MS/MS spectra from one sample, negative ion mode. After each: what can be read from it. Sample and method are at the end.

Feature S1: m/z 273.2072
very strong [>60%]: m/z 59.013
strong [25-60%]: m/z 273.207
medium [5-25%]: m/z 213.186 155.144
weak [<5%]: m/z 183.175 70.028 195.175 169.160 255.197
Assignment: The ion is C15H29O4-.
Peak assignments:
- 273.207 precursor
- 213.186 C13H25O2- (loss of C2H4O2)
- 155.144 C10H19O-
- 59.013 C2H3O2-

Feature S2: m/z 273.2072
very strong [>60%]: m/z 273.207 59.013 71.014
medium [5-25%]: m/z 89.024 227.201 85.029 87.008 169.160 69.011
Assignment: The ion is C15H29O4-.
Peak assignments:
- 273.207 precursor
- 227.201 C14H27O2- (loss of CH2O2)
- 169.160 C11H21O-
- 89.024 C3H5O3-
- 87.008 C3H3O3-
- 85.029 C4H5O2-
- 71.014 C3H3O2-
- 59.013 C2H3O2-

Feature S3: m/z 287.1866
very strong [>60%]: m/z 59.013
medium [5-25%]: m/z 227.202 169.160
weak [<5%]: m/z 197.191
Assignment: Tentative composition C15H27O5-.
Peak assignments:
- 169.160 C11H21O-
- 59.013 C2H3O2-

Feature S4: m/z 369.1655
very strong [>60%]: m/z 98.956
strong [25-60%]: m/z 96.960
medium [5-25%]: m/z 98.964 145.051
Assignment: No confident match or formula.

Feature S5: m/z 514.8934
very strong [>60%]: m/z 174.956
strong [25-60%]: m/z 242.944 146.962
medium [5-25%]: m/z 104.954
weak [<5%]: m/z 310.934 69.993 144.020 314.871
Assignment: No annotation.

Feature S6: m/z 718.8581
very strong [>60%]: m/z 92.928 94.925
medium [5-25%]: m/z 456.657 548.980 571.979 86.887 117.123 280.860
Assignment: No confident match or formula.
